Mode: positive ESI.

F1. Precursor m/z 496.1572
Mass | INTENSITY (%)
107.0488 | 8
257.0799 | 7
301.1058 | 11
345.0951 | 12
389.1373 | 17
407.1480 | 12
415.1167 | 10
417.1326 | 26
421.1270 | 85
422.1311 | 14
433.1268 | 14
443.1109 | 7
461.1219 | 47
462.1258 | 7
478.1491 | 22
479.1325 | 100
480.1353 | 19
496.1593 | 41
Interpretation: Ion formula C26H26NO9+; adduct and structure open. Estimated probability 0.93. It comes off at 3.6 min.
Peak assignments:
m/z 496.1593 C26H26NO9+ precursor
m/z 479.1325 C26H23O9+ (NH3 lost)
m/z 478.1491 C26H24NO8+ (H2O lost)
m/z 461.1219 C26H21O8+ (H2O + NH3 lost)
m/z 443.1109 C26H19O7+ (2 H2O + NH3 lost)
m/z 433.1268 C25H21O7+ (CH5NO2 lost)
m/z 421.1270 C24H21O7+ (C2H5NO2 lost)
m/z 417.1326 C25H21O6+ (CH5NO3 lost)
m/z 415.1167 C25H19O6+ (CH7NO3 lost)
m/z 407.1480 C24H23O6+ (C2H3NO3 lost)
m/z 389.1373 C24H21O5+
m/z 345.0951 C18H17O7+
m/z 301.1058 C17H17O5+
m/z 257.0799 C15H13O4+
m/z 107.0488 C7H7O+

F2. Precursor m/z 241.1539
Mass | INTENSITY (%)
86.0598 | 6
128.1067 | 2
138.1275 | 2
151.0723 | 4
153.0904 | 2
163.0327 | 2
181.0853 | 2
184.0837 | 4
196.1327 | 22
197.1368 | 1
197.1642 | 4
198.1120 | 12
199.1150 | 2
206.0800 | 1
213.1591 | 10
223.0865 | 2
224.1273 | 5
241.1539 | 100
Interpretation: Ion formula probably C12H21N2O3+. Estimated probability 0.77. It comes off at 2.9 min.
Candidates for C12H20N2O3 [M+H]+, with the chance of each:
CC(C)CC1C(=O)N2CC(O)CC2C(=O)N1C, p=10%
CC(C)CCC1NC(=O)C2CC(O)CN2C1=O, p=4%
other, p=86%
Peak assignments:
m/z 241.1539 C12H21N2O3+ precursor
m/z 224.1273 C12H18NO3+ (NH3 lost)
m/z 213.1591 C11H21N2O2+ (CO lost)
m/z 198.1120 C10H16NO3+ (C2H5N lost)
m/z 197.1642 C11H21N2O+ (CO2 lost)
m/z 196.1327 C11H18NO2+ (CH3NO lost)
m/z 184.0837 C8H12N2O3+•
m/z 181.0853 C10H13O3+ (C2H8N2 lost)
m/z 153.0904 C9H13O2+ (C3H8N2O lost)
m/z 138.1275 C9H16N+
m/z 128.1067 C7H14NO+
m/z 86.0598 C4H8NO+

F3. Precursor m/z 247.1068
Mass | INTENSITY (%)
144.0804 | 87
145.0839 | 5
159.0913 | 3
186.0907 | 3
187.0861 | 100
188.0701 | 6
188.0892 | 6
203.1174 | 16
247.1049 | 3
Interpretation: C13H15N2O3+; most likely C13H14N2O3 as [M+H]+. No structure assigned. Estimated probability 0.95. It comes off at 3.5 min.
Peak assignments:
m/z 247.1049 C13H15N2O3+ precursor
m/z 203.1174 C12H15N2O+ (CO2 lost)
m/z 188.0701 C11H10NO2+ (C2H5NO lost)
m/z 187.0861 C11H11N2O+ (C2H4O2 lost)
m/z 144.0804 C10H10N+

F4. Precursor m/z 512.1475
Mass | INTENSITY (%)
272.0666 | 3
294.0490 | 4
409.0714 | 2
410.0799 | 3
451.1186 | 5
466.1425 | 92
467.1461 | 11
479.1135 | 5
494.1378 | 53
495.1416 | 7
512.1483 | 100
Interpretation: Level 4: C23H19F2N7O5 | [M+H]+. It comes off at 4.2 min.
Peak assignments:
m/z 512.1483 C23H20F2N7O5+ precursor
m/z 494.1378 C23H18F2N7O4+ (H2O lost)
m/z 466.1425 C22H18F2N7O3+ (CH2O2 lost)

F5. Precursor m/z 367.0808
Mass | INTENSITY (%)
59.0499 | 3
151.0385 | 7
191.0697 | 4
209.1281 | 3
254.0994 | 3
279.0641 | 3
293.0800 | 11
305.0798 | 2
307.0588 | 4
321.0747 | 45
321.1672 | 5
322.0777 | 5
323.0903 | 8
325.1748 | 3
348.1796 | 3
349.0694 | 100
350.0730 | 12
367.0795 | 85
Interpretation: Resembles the [M+H]+ spectrum of Tetracenomycin B3 (COc1cc(O)c2c(c1)C(=O)c1cc3cc(O)c(C(=O)O)c(C)c3c(O)c1C2=O, m/z 395.0761); the precursor differs by -CO. Likely C20H14O7, observed as [M+H]+. The scaffold is a hypothesis. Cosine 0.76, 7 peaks. It comes off at 4.1 min.
Peak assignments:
m/z 367.0795 C20H15O7+ precursor
m/z 349.0694 C20H13O6+ (H2O lost)
m/z 321.0747 C19H13O5+ (CH2O2 lost)
m/z 305.0798 C19H13O4+ (CH2O3 lost)
m/z 293.0800 C18H13O4+ (C2H2O3 lost)
m/z 151.0385 C8H7O3+

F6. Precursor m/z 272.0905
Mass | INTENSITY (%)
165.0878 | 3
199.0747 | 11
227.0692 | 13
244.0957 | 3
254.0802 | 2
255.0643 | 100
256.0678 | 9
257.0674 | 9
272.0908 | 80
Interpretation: Ion formula C15H14NO4+; adduct and structure open. Estimated probability 1.00. It comes off at 3.3 min.
Peak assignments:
m/z 272.0908 C15H14NO4+ precursor
m/z 255.0643 C15H11O4+ (NH3 lost)
m/z 227.0692 C14H11O3+ (CH3NO lost)
m/z 199.0747 C13H11O2+ (C2H3NO2 lost)

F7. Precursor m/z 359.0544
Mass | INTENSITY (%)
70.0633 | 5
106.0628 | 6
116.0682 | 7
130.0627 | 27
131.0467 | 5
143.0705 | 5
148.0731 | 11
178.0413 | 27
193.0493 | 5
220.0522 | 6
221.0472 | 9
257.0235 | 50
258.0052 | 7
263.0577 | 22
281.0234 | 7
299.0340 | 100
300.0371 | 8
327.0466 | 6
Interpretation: C15H17Cl2N2O4+; most likely C15H16Cl2N2O4 as [M+H]+. No structure assigned. Estimated probability 0.92. It comes off at 3.3 min.
Peak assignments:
m/z 299.0340 C13H13Cl2N2O2+ (C2H4O2 lost)
m/z 281.0234 C13H11Cl2N2O+ (C2H6O3 lost)
m/z 263.0577 C13H12ClN2O2+ (C2H5ClO2 lost)
m/z 257.0235 C11H11Cl2N2O+
m/z 221.0472 C11H10ClN2O+
m/z 220.0522 C12H11ClNO+
m/z 193.0493 C10H9O4+
m/z 178.0413 C10H9ClN+
m/z 143.0705 C7H11O3+

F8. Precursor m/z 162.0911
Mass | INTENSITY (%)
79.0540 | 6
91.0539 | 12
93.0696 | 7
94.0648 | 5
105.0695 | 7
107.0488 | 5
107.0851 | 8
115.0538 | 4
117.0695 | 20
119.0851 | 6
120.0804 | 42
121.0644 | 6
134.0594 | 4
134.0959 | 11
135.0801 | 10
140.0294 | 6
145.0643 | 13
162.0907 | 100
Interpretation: Ion formula C10H12NO+; adduct and structure open. Estimated probability 1.00. It comes off at 2.8 min.
Peak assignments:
m/z 162.0907 C10H12NO+ precursor
m/z 145.0643 C10H9O+ (NH3 lost)
m/z 135.0801 C9H11O+ (HCN lost)
m/z 134.0959 C9H12N+ (CO lost)
m/z 134.0594 C8H8NO+ (C2H4 lost)
m/z 121.0644 C8H9O+ (C2H3N lost)
m/z 120.0804 C8H10N+ (C2H2O lost)
m/z 119.0851 C9H11+ (HNCO lost)
m/z 117.0695 C9H9+ (CH3NO lost)
m/z 115.0538 C9H7+ (CH5NO lost)
m/z 107.0851 C8H11+ (C2HNO lost)
m/z 107.0488 C7H7O+ (C3H5N lost)
m/z 105.0695 C8H9+ (C2H3NO lost)
m/z 94.0648 C6H8N+ (C4H4O lost)
m/z 93.0696 C7H9+ (C3H3NO lost)
m/z 91.0539 C7H7+ (C3H5NO lost)
m/z 79.0540 C6H7+ (C4H5NO lost)

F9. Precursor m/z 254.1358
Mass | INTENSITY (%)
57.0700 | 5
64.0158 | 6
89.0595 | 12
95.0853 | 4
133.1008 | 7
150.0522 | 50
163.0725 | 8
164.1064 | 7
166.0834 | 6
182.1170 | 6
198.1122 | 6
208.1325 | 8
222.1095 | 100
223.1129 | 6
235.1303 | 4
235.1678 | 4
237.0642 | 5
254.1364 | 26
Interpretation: Ion formula C11H21NNaO4+; adduct and structure open. This ion alone may not settle the call. Estimated probability 0.91. It comes off at 3.8 min.
Peak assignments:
m/z 254.1364 C11H21NNaO4+ precursor
m/z 222.1095 C10H17NNaO3+ (CH4O lost)
m/z 198.1122 C10H16NO3+ (CH5NaO lost)
m/z 182.1170 C10H16NO2+ (CH5NaO2 lost)
m/z 166.0834 C7H13NNaO2+ (C4H8O2 lost)
m/z 164.1064 C10H14NO+ (CH7NaO3 lost)
m/z 163.0725 C8H12NaO2+ (C3H9NO2 lost)
m/z 150.0522 C6H9NNaO2+
m/z 133.1008 C10H13+
m/z 95.0853 C7H11+
m/z 89.0595 C4H9O2+
m/z 64.0158 C2H3NNa+
m/z 57.0700 C4H9+

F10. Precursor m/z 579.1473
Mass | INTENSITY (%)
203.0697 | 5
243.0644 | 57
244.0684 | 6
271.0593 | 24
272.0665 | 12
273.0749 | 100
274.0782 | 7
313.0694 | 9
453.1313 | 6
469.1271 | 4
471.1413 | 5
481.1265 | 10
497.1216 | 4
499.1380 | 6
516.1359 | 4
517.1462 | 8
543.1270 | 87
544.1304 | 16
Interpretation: C30H27O12+; most likely C30H26O12 as [M+H]+. No structure assigned. Estimated probability 0.99. It comes off at 3.9 min.
Candidates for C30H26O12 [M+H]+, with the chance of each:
COc1cc(O)c(C(=O)O)c(-c2c(C)cc(O)c(O)c2-c2c(O)c(O)cc(C)c2-c2cc(OC)cc(O)c2C(=O)O)c1, p=13%
other, p=87%
Peak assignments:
m/z 543.1270 C30H23O10+ (2 H2O lost)
m/z 517.1462 C29H25O9+ (CH2O3 lost)
m/z 499.1380 C29H23O8+ (CH4O4 lost)
m/z 481.1265 C29H21O7+ (CH6O5 lost)
m/z 471.1413 C28H23O7+
m/z 469.1271 C28H21O7+
m/z 453.1313 C28H21O6+
m/z 313.0694 C17H13O6+
m/z 273.0749 C15H13O5+
m/z 272.0665 C15H12O5+•
m/z 271.0593 C15H11O5+
m/z 243.0644 C14H11O4+
m/z 203.0697 C12H11O3+

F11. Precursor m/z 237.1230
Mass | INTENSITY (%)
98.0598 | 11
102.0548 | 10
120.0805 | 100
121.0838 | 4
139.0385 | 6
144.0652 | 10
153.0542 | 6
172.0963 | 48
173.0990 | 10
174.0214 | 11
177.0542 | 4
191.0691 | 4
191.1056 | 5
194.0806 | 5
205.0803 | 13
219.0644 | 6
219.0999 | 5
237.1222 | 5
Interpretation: C12H17N2O3+; most likely C12H16N2O3 as [M+H]+. No structure assigned. Likely class: Carboxylic acids and derivatives. Estimated probability 0.95. It comes off at 0.7 min.
Peak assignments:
m/z 237.1222 C12H17N2O3+ precursor
m/z 194.0806 C10H12NO3+ (C2H5N lost)
m/z 191.0691 C11H11O3+ (CH6N2 lost)
m/z 172.0963 C8H14NO3+ (C4H3N lost)
m/z 153.0542 C8H9O3+ (C4H8N2 lost)
m/z 144.0652 C6H10NO3+ (C6H7N lost)
m/z 139.0385 C7H7O3+ (C5H10N2 lost)
m/z 120.0805 C8H10N+
m/z 102.0548 C4H8NO2+
m/z 98.0598 C5H8NO+

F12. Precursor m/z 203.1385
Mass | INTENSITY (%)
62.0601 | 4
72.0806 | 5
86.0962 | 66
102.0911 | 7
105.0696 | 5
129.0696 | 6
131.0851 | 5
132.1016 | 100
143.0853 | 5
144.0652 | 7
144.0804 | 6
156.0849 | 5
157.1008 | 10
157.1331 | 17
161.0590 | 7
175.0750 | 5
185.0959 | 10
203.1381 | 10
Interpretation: C9H19N2O3+; most likely C9H18N2O3 as [M+H]+. No structure assigned. Likely class: Carboxylic acids and derivatives. Estimated probability 0.91. It comes off at 0.7 min.
Candidates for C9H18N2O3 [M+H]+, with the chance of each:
Ala-Leu, CC(C)CC(NC(=O)C(C)N)C(=O)O, p=35%
Ala-Ile, CCC(C)C(NC(=O)C(C)N)C(=O)O, p=20%
other, p=45%
Peak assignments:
m/z 203.1381 C9H19N2O3+ precursor
m/z 157.1331 C8H17N2O+ (CH2O2 lost)
m/z 144.0652 C6H10NO3+ (C3H9N lost)
m/z 132.1016 C6H14NO2+ (C3H5NO lost)
m/z 105.0696 C8H9+ (CH10N2O3 lost)
m/z 102.0911 C5H12NO+
m/z 86.0962 C5H12N+
m/z 72.0806 C4H10N+
m/z 62.0601 C2H8NO+

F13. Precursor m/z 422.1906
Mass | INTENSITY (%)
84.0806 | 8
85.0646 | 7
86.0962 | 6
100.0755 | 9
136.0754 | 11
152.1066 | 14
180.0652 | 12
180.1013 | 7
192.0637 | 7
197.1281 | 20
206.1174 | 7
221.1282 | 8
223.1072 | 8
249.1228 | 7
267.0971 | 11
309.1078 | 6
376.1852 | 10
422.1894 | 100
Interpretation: Ion formula C20H28N3O7+; adduct and structure open. Estimated probability 0.97. It comes off at 3.5 min.
Peak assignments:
m/z 422.1894 C20H28N3O7+ precursor
m/z 376.1852 C19H26N3O5+ (CH2O2 lost)
m/z 309.1078 C14H17N2O6+
m/z 267.0971 C12H15N2O5+
m/z 249.1228 C13H17N2O3+
m/z 223.1072 C11H15N2O3+
m/z 221.1282 C12H17N2O2+
m/z 206.1174 C12H16NO2+
m/z 197.1281 C10H17N2O2+
m/z 180.1013 C10H14NO2+
m/z 180.0652 C9H10NO3+
m/z 152.1066 C9H14NO+
m/z 136.0754 C8H10NO+
m/z 100.0755 C5H10NO+
m/z 86.0962 C5H12N+
m/z 85.0646 C5H9O+
m/z 84.0806 C5H10N+

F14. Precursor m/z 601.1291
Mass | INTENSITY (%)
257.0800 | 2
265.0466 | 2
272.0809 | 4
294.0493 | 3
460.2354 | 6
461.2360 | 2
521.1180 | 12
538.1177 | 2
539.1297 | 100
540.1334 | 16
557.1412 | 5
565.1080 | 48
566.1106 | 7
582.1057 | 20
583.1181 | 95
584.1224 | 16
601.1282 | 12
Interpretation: C30H26NaO12+; most likely C30H26O12 as [M+Na]+. No structure assigned. Estimated probability 0.96. It comes off at 3.9 min.
Candidates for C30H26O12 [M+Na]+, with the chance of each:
COc1cc(O)c(C(=O)O)c(-c2c(C)cc(O)c(O)c2-c2c(O)c(O)cc(C)c2-c2cc(OC)cc(O)c2C(=O)O)c1, p=35%
other, p=65%
Peak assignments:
m/z 601.1282 C30H26NaO12+ precursor
m/z 583.1181 C30H24NaO11+ (H2O lost)
m/z 557.1412 C29H26NaO10+ (CO2 lost)
m/z 539.1297 C29H24NaO9+ (CH2O3 lost)
m/z 521.1180 C29H22NaO8+ (CH4O4 lost)

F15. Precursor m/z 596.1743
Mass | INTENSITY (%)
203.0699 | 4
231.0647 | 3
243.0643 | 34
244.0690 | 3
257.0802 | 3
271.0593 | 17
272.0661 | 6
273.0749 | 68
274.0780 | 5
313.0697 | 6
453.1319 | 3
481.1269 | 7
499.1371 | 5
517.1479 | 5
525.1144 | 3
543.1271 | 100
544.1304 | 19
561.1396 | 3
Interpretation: C30H30NO12+; most likely C30H26O12 as [M+NH4]+. No structure assigned. Estimated probability 0.99. It comes off at 3.9 min.
Peak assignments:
m/z 543.1271 C30H23O10+ (2 H2O + NH3 lost)
m/z 517.1479 C29H25O9+ (CH5NO3 lost)
m/z 499.1371 C29H23O8+ (CH7NO4 lost)
m/z 481.1269 C29H21O7+
m/z 313.0697 C17H13O6+
m/z 273.0749 C15H13O5+
m/z 271.0593 C15H11O5+
m/z 243.0643 C14H11O4+

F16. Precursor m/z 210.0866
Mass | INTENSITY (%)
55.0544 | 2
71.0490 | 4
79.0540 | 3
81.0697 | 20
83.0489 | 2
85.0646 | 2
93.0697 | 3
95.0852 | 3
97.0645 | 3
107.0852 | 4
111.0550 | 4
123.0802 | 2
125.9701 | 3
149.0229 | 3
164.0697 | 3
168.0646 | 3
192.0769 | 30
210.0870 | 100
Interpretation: C9H12N3O3+; most likely C9H11N3O3 as [M+H]+. No structure assigned. Estimated probability 0.71. It comes off at 0.7 min.
Peak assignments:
m/z 210.0870 C9H12N3O3+ precursor
m/z 192.0769 C9H10N3O2+ (H2O lost)
m/z 168.0646 C8H10NO3+ (CH2N2 lost)
m/z 149.0229 C8H5O3+ (CH7N3 lost)
m/z 123.0802 C8H11O+ (CHN3O2 lost)
m/z 111.0550 C5H7N2O+ (C4H5NO2 lost)
m/z 107.0852 C8H11+
m/z 97.0645 C6H9O+
m/z 95.0852 C7H11+
m/z 93.0697 C7H9+
m/z 85.0646 C5H9O+
m/z 83.0489 C5H7O+
m/z 81.0697 C6H9+
m/z 79.0540 C6H7+
m/z 71.0490 C4H7O+
m/z 55.0544 C4H7+

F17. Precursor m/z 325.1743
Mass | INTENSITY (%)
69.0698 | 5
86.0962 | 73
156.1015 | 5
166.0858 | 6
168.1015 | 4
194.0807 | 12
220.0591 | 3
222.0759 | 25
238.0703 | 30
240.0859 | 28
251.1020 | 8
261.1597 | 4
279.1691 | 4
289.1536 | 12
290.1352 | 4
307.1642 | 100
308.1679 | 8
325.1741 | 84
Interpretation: C16H25N2O5+; most likely C16H24N2O5 as [M+H]+. No structure assigned. Estimated probability 0.74. It comes off at 4.0 min.
Peak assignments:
m/z 325.1741 C16H25N2O5+ precursor
m/z 307.1642 C16H23N2O4+ (H2O lost)
m/z 289.1536 C16H21N2O3+ (2 H2O lost)
m/z 279.1691 C15H23N2O3+ (CH2O2 lost)
m/z 251.1020 C12H15N2O4+ (C4H10O lost)
m/z 240.0859 C11H14NO5+ (C5H11N lost)
m/z 238.0703 C11H12NO5+ (C5H13N lost)
m/z 222.0759 C11H12NO4+
m/z 194.0807 C10H12NO3+
m/z 166.0858 C9H12NO2+
m/z 156.1015 C8H14NO2+
m/z 86.0962 C5H12N+
m/z 69.0698 C5H9+

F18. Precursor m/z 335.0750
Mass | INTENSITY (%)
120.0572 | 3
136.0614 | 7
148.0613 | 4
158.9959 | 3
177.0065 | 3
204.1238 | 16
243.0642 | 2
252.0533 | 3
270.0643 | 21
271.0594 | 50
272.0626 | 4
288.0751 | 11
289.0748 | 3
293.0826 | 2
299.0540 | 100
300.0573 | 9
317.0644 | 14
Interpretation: C16H15O8+; most likely C16H14O8 as [M+H]+. No structure assigned. Estimated probability 0.94. It comes off at 3.2 min.
Peak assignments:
m/z 317.0644 C16H13O7+ (H2O lost)
m/z 299.0540 C16H11O6+ (2 H2O lost)
m/z 271.0594 C15H11O5+ (CH2O2 + H2O lost)

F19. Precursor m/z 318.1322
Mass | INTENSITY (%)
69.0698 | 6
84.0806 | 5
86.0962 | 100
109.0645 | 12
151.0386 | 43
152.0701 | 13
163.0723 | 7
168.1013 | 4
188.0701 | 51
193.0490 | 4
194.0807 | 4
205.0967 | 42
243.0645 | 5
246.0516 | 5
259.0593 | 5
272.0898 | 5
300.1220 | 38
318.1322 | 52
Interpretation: Ion formula probably C17H20NO5+. Estimated probability 0.57. It comes off at 2.9 min.
Peak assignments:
m/z 318.1322 C17H20NO5+ precursor
m/z 300.1220 C17H18NO4+ (H2O lost)
m/z 259.0593 C14H11O5+ (C3H9N lost)
m/z 243.0645 C14H11O4+ (C3H9NO lost)
m/z 193.0490 C10H9O4+
m/z 188.0701 C11H10NO2+
m/z 168.1013 C9H14NO2+
m/z 152.0701 C8H10NO2+
m/z 151.0386 C8H7O3+
m/z 109.0645 C7H9O+
m/z 86.0962 C5H12N+
m/z 84.0806 C5H10N+
m/z 69.0698 C5H9+

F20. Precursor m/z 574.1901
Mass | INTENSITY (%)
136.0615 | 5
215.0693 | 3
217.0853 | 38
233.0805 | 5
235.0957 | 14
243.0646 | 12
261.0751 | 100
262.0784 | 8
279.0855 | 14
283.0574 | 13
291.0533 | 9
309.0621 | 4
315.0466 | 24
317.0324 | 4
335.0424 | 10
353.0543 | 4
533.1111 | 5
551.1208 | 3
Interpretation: Ion formula C28H32NO12+; adduct and structure open. This ion alone may not settle the call. Estimated probability 0.93. It comes off at 3.5 min.
Peak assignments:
m/z 279.0855 C14H15O6+
m/z 261.0751 C14H13O5+
m/z 243.0646 C14H11O4+
m/z 235.0957 C13H15O4+
m/z 233.0805 C13H13O4+
m/z 217.0853 C13H13O3+

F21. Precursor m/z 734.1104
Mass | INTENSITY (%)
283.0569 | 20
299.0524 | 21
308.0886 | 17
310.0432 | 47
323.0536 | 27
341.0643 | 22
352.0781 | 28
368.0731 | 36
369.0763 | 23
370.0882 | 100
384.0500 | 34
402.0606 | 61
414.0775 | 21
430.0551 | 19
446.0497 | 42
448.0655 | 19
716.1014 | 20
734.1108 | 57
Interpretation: Precursor ion composition C31H29NO18P+; no structure assigned. It comes off at 4.1 min.
Peak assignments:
m/z 734.1108 C31H29NO18P+ precursor
m/z 716.1014 C31H27NO17P+ (H2O lost)
m/z 448.0655 C23H14NO9+
m/z 446.0497 C23H12NO9+
m/z 430.0551 C23H12NO8+
m/z 402.0606 C22H12NO7+
m/z 368.0731 C12H19NO10P+
m/z 352.0781 C12H19NO9P+
m/z 341.0643 C18H13O7+
m/z 323.0536 C18H11O6+
m/z 310.0432 C10H15O9P+•
m/z 308.0886 C11H19NO7P+
m/z 299.0524 C9H16O9P+
m/z 283.0569 C9H16O8P+

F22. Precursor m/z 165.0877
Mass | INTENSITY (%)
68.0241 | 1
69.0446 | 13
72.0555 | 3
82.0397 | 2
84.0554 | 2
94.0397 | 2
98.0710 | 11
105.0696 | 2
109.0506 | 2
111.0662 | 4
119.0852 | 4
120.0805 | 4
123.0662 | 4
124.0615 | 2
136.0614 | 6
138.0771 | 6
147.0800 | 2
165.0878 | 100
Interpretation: Ion formula C6H9N6+; adduct and structure open. Possibly formed in the source. Estimated probability 0.98. It comes off at 3.0 min.
Peak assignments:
m/z 165.0878 C6H9N6+ precursor
m/z 138.0771 C5H8N5+ (HCN lost)
m/z 136.0614 C5H6N5+ (CH3N lost)
m/z 123.0662 C5H7N4+ (CH2N2 lost)
m/z 111.0662 C4H7N4+ (C2H2N2 lost)
m/z 109.0506 C4H5N4+ (C2H4N2 lost)
m/z 98.0710 C4H8N3+ (C2HN3 lost)
m/z 94.0397 C4H4N3+ (C2H5N3 lost)
m/z 84.0554 C3H6N3+ (C3H3N3 lost)
m/z 82.0397 C3H4N3+ (C3H5N3 lost)
m/z 69.0446 C3H5N2+ (C3H4N4 lost)

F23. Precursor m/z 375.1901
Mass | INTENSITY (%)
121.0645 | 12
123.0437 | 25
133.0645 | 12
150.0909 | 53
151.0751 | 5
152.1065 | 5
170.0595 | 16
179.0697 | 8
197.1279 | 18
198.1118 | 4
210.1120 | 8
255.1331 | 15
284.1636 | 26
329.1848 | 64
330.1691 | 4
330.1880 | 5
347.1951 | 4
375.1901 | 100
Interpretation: C20H27N2O5+; most likely C20H26N2O5 as [M+H]+. No structure assigned. Estimated probability 0.85. It comes off at 3.9 min.
Peak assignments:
m/z 375.1901 C20H27N2O5+ precursor
m/z 347.1951 C19H27N2O4+ (CO lost)
m/z 330.1691 C19H24NO4+ (CH3NO lost)
m/z 329.1848 C19H25N2O3+ (CH2O2 lost)
m/z 284.1636 C18H22NO2+ (C2H5NO3 lost)
m/z 255.1331 C12H19N2O4+
m/z 210.1120 C11H16NO3+
m/z 198.1118 C10H16NO3+
m/z 197.1279 C10H17N2O2+
m/z 179.0697 C10H11O3+
m/z 170.0595 C11H8NO+
m/z 152.1065 C9H14NO+
m/z 151.0751 C9H11O2+
m/z 150.0909 C9H12NO+
m/z 133.0645 C9H9O+
m/z 123.0437 C7H7O2+
m/z 121.0645 C8H9O+

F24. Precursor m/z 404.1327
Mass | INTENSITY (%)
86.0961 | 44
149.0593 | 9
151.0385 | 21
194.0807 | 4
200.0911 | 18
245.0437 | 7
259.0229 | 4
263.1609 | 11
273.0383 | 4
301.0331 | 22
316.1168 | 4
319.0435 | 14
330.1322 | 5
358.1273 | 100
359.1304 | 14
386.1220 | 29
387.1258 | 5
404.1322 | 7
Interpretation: C20H22NO8+; most likely C20H21NO8 as [M+H]+. No structure assigned. Estimated probability 0.93. It comes off at 4.0 min.
Peak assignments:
m/z 404.1322 C20H22NO8+ precursor
m/z 386.1220 C20H20NO7+ (H2O lost)
m/z 358.1273 C19H20NO6+ (CH2O2 lost)
m/z 330.1322 C18H20NO5+ (C2H2O3 lost)
m/z 319.0435 C15H11O8+ (C5H11N lost)
m/z 316.1168 C17H18NO5+ (C3H4O3 lost)
m/z 301.0331 C15H9O7+
m/z 273.0383 C14H9O6+
m/z 245.0437 C13H9O5+
m/z 200.0911 C9H14NO4+
m/z 151.0385 C8H7O3+
m/z 149.0593 C9H9O2+
m/z 86.0961 C5H12N+

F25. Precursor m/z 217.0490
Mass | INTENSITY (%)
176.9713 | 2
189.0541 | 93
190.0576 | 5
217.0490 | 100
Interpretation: Ion formula C12H9O4+; adduct and structure open. Estimated probability 1.00. It comes off at 2.4 min.
Candidates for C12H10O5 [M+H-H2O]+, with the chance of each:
Cc1c(CC(=O)O)c(=O)oc2cc(O)ccc12, p=10%
other, p=90%
Peak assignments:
m/z 217.0490 C12H9O4+ precursor
m/z 189.0541 C11H9O3+ (CO lost)

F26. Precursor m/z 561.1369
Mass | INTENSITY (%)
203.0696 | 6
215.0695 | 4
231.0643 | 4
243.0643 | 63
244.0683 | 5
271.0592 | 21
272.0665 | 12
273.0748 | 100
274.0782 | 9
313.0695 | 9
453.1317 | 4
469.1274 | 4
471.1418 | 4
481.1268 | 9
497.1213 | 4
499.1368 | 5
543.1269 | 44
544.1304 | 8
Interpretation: Ion formula C30H25O11+; adduct and structure open. Estimated probability 0.99. It comes off at 3.9 min.
Peak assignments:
m/z 543.1269 C30H23O10+ (H2O lost)
m/z 499.1368 C29H23O8+ (CH2O3 lost)
m/z 481.1268 C29H21O7+ (CH4O4 lost)
m/z 471.1418 C28H23O7+ (C2H2O4 lost)
m/z 453.1317 C28H21O6+
m/z 313.0695 C17H13O6+
m/z 273.0748 C15H13O5+
m/z 272.0665 C15H12O5+•
m/z 271.0592 C15H11O5+
m/z 243.0643 C14H11O4+
m/z 203.0696 C12H11O3+

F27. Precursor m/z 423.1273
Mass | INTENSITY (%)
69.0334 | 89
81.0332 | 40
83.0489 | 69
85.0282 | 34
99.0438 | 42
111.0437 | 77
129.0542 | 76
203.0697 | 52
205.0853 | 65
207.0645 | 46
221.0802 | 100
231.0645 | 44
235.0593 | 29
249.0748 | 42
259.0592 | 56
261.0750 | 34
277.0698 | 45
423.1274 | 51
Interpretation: Best formula C20H22O10 as [M+H]+; not identified further. It comes off at 2.7 min.
Peak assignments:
m/z 423.1274 C20H23O10+ precursor
m/z 277.0698 C14H13O6+
m/z 261.0750 C14H13O5+
m/z 259.0592 C14H11O5+
m/z 249.0748 C13H13O5+
m/z 235.0593 C12H11O5+
m/z 231.0645 C13H11O4+
m/z 221.0802 C12H13O4+
m/z 207.0645 C11H11O4+
m/z 205.0853 C12H13O3+
m/z 203.0697 C12H11O3+
m/z 129.0542 C6H9O3+
m/z 111.0437 C6H7O2+
m/z 99.0438 C5H7O2+
m/z 85.0282 C4H5O2+
m/z 83.0489 C5H7O+
m/z 81.0332 C5H5O+
m/z 69.0334 C4H5O+

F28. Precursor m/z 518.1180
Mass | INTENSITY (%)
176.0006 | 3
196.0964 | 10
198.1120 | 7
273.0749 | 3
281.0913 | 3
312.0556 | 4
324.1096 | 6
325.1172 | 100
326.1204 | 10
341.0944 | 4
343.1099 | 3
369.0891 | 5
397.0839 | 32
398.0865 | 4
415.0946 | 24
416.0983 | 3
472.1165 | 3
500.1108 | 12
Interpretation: Not annotated. It comes off at 3.6 min.

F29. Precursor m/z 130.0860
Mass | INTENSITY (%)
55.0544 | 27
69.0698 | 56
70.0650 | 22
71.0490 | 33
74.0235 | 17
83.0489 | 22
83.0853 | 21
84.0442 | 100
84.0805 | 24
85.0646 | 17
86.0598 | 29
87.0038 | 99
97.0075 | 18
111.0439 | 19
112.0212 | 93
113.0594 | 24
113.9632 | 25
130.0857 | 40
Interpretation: Ion formula C6H12NO2+; adduct and structure open. Estimated probability 0.99. It comes off at 0.7 min.
Peak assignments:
m/z 130.0857 C6H12NO2+ precursor
m/z 113.0594 C6H9O2+ (NH3 lost)
m/z 86.0598 C4H8NO+ (C2H4O lost)
m/z 85.0646 C5H9O+ (CH3NO lost)
m/z 84.0805 C5H10N+ (CH2O2 lost)
m/z 84.0442 C4H6NO+ (C2H6O lost)
m/z 83.0489 C5H7O+ (CH5NO lost)
m/z 74.0235 C2H4NO2+ (C4H8 lost)
m/z 71.0490 C4H7O+ (C2H5NO lost)
m/z 70.0650 C4H8N+ (C2H4O2 lost)
m/z 69.0698 C5H9+ (CH3NO2 lost)
m/z 55.0544 C4H7+ (C2H5NO2 lost)

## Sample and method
Species: Alternaria
MS platform: Q Exactive
Method: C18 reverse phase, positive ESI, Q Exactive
Time: 3 weeks
Extract: ethyl acetate
Material: fungal culture extract
Study: Chemical and Genetic Fungal Diversity
